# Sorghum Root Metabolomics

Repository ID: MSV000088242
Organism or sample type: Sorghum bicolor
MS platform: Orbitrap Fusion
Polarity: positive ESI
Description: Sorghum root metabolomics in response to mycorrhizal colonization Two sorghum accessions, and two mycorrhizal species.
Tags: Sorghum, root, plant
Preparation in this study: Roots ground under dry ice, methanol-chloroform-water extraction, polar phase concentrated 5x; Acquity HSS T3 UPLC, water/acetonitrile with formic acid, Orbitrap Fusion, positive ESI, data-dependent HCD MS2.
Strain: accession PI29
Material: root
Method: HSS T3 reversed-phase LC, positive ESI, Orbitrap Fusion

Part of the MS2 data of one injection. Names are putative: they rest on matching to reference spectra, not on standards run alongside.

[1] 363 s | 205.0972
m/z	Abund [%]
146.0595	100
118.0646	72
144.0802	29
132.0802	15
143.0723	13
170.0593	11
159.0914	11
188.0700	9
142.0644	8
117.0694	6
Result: Tryptophan, C11H12N2O2, [M+H]+, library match (level 2). SMILES c1cccc2[nH]cc(CC(N)C(=O)O)c12

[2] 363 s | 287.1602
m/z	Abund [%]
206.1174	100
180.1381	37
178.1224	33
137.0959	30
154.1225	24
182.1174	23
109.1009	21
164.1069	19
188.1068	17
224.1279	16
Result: C13H23N2O5+; most likely C13H22N2O5 as [M+H]+. No structure assigned.

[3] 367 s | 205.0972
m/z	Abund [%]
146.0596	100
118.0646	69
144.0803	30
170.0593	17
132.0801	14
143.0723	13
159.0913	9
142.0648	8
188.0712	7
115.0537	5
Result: Neutral formula C11H12N2O2 ([M+H]+); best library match Tryptophan, SMILES NC(Cc1c[nH]c2ccccc12)C(=O)O.

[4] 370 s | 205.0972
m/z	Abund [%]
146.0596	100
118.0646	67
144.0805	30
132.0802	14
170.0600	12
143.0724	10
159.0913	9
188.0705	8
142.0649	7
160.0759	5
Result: [M+H]+, C11H12N2O2, NC(Cc1c[nH]c2ccccc12)C(=O)O, Tryptophan [level 2]

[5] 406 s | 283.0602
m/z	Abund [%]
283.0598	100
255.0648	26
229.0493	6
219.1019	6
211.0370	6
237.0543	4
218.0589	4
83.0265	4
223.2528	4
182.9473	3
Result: C16H11O5+; most likely C16H10O5 as [M+H]+. No structure assigned.
Ranked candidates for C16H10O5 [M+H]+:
- COc1c(C=O)c(O)cc2c1C(=O)c1ccccc1C2=O, p=0.12
- something else, p=0.88

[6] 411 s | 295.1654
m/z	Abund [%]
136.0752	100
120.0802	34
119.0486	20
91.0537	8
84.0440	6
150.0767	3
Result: C15H22N2O4, [M+H]+: H-Tyr-Leu-OH or an isomer (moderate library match). CC(C)CC(NC(=O)C(N)Cc1ccc(O)cc1)C(=O)O Could also be H-Tyr-Ile-OH (CCC(C)C(NC(=O)C(N)Cc1ccc(O)cc1)C(=O)O).

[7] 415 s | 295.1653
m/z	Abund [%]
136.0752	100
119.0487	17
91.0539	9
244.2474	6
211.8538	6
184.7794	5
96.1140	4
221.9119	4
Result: H-Tyr-Leu-OH, CC(C)CC(NC(=O)C(N)Cc1ccc(O)cc1)C(=O)O or a close isomer (C15H22N2O4, [M+H]+).
Ranked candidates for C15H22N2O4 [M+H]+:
- H-Tyr-Leu-OH, CC(C)CC(NC(=O)C(N)Cc1ccc(O)cc1)C(=O)O, p=0.40
- H-Tyr-Ile-OH, CCC(C)C(NC(=O)C(N)Cc1ccc(O)cc1)C(=O)O, p=0.09
- something else, p=0.51

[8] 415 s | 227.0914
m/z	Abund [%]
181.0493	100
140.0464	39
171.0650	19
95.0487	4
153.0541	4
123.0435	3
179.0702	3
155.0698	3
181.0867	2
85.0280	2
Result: Ion formula C11H15O5+; adduct and structure open. Likely class: Organooxygen compounds.

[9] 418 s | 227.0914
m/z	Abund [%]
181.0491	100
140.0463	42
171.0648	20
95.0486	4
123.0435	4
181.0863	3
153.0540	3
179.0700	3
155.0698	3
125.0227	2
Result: Ion formula C11H15O5+; adduct and structure open.

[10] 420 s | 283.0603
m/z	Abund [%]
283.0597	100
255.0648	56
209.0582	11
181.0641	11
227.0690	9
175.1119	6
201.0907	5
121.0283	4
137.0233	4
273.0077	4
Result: C16H11O5+; most likely C16H10O5 as [M+H]+. No structure assigned.

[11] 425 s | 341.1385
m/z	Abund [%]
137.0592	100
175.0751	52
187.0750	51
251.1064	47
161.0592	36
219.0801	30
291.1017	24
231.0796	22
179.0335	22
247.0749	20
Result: Ion formula C20H21O5+; adduct and structure open.

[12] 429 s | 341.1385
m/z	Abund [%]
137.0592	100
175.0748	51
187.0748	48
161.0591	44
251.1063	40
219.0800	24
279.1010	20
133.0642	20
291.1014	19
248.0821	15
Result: Ion formula C20H21O5+; adduct and structure open.

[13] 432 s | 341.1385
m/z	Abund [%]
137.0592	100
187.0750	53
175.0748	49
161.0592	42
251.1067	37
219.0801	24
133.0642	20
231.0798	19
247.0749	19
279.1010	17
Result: Ion formula C20H21O5+; adduct and structure open.

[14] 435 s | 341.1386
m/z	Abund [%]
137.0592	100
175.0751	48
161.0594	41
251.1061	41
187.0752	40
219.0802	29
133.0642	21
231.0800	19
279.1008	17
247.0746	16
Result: Ion formula C20H21O5+; adduct and structure open.

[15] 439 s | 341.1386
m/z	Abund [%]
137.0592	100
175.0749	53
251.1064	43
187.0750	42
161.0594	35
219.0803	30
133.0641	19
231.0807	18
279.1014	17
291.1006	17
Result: Ion formula C20H21O5+; adduct and structure open.

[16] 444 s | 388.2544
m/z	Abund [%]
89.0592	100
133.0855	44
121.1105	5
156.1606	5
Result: [M+NH4]+ of C16H34O9: Octaethylene glycol, OCCOCCOCCOCCOCCOCCOCCOCCO.
Ranked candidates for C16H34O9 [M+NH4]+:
- Octaethylene glycol, OCCOCCOCCOCCOCCOCCOCCOCCO, p=0.90
- something else, p=0.10

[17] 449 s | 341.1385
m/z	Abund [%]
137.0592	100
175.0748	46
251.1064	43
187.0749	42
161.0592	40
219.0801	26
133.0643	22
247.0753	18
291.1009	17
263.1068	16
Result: Ion formula C20H21O5+; adduct and structure open.
Ranked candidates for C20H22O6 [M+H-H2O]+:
- Dehydrodiconiferyl alcohol, COc1cc(C2Oc3c(OC)cc(C=CCO)cc3C2CO)ccc1O, p=0.09
- COc1cc(C2Oc3cc(C=CCO)cc(OC)c3C2CO)ccc1O, p=0.03
- something else, p=0.88

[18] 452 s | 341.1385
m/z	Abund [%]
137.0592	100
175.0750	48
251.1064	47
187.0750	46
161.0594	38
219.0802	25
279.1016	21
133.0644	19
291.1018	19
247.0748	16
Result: Ion formula C20H21O5+; adduct and structure open.
Ranked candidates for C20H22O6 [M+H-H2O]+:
- Dehydrodiconiferyl alcohol, COc1cc(C2Oc3c(OC)cc(C=CCO)cc3C2CO)ccc1O, p=0.09
- COc1cc(C2Oc3cc(C=CCO)cc(OC)c3C2CO)ccc1O, p=0.03
- something else, p=0.88

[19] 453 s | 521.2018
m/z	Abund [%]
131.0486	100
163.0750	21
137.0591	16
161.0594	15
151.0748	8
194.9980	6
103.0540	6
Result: Ion formula C26H33O11+; adduct and structure open.

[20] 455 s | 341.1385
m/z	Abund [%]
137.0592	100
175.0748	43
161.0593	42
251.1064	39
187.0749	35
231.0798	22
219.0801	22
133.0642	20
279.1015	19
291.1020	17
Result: Ion formula C20H21O5+; adduct and structure open.

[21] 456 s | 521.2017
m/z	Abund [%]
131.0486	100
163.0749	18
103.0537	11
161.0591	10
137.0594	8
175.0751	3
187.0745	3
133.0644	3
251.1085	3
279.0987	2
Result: Ion formula C26H33O11+; adduct and structure open.

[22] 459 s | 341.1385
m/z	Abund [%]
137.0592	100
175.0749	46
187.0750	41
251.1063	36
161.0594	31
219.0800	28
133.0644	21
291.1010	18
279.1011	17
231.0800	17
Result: Ion formula C20H21O5+; adduct and structure open.

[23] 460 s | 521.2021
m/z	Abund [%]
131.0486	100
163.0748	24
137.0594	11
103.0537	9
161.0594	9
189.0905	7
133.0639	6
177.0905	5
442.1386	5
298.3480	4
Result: Ion formula C26H33O11+; adduct and structure open.

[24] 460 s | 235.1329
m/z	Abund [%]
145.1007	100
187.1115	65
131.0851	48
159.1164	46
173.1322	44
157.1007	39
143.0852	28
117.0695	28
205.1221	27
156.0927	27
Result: C14H19O3+; most likely C14H18O3 as [M+H]+. No structure assigned.
Ranked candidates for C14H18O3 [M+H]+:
- Pterosin G, Cc1cc2c(c(C)c1CCO)C(=O)C(CO)C2, p=0.11
- CC1=CC2CC(C)(C)C(O)C2C2=C1COC2=O, p=0.04
- something else, p=0.85

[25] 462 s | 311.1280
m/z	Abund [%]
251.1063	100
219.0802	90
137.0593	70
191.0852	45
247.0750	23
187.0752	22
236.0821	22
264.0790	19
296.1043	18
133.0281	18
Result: Ion formula C19H19O4+; adduct and structure open.

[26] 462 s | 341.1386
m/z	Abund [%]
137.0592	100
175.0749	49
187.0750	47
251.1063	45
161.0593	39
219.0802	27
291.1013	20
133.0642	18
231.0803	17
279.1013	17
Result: Ion formula C20H21O5+; adduct and structure open.

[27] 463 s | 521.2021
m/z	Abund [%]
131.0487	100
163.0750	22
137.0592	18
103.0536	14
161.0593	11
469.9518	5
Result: Ion formula C26H33O11+; adduct and structure open.

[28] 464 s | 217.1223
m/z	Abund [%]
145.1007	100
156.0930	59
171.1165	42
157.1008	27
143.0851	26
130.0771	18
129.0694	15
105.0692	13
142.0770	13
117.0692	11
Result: Ion formula C14H17O2+; adduct and structure open.

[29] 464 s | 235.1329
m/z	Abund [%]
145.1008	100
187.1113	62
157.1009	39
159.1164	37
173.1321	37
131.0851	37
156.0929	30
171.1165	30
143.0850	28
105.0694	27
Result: C14H19O3+; most likely C14H18O3 as [M+H]+. No structure assigned.
Ranked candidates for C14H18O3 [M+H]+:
- Pterosin G, Cc1cc2c(c(C)c1CCO)C(=O)C(CO)C2, p=0.11
- CC1=CC2CC(C)(C)C(O)C2C2=C1COC2=O, p=0.04
- something else, p=0.85

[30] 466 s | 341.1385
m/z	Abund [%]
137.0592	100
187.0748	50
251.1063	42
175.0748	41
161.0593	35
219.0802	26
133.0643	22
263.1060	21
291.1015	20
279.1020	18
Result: Ion formula C20H21O5+; adduct and structure open.

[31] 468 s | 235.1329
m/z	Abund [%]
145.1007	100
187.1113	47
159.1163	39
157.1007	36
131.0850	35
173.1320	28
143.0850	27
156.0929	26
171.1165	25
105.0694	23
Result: C14H19O3+; most likely C14H18O3 as [M+H]+. No structure assigned.
Ranked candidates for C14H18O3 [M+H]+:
- Pterosin G, Cc1cc2c(c(C)c1CCO)C(=O)C(CO)C2, p=0.11
- CC1=CC2CC(C)(C)C(O)C2C2=C1COC2=O, p=0.04
- something else, p=0.85

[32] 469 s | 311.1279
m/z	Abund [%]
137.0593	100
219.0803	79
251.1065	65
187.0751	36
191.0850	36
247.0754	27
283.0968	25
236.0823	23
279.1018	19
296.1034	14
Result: Ion formula C19H19O4+; adduct and structure open.

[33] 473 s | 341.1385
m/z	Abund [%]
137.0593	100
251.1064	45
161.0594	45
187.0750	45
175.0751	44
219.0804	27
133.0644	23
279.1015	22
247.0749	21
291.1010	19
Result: Ion formula C20H21O5+; adduct and structure open.

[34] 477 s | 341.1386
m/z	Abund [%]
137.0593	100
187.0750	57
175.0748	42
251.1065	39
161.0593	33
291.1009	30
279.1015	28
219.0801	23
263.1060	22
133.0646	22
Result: Ion formula C20H21O5+; adduct and structure open.

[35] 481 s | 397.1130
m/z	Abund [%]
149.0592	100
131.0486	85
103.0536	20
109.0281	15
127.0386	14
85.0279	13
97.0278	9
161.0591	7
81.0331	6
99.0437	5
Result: Ion formula C18H21O10+; adduct and structure open.

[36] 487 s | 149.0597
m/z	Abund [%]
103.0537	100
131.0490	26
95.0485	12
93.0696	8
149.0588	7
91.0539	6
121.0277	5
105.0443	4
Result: Ion formula C9H9O2+; adduct and structure open.

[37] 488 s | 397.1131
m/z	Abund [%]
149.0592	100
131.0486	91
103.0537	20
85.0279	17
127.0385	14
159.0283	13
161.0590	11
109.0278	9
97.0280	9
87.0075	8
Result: C18H21O10+; most likely C18H20O10 as [M+H]+. No structure assigned.
Ranked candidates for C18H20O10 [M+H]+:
- O=C(O)CC(=O)OCC1OC(OC(=O)C=Cc2ccccc2)C(O)C(O)C1O (in silico), p=0.17
- something else, p=0.83

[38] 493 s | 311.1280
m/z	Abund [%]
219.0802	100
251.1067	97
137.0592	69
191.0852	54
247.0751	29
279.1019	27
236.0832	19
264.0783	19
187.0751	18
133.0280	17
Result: Ion formula C19H19O4+; adduct and structure open.
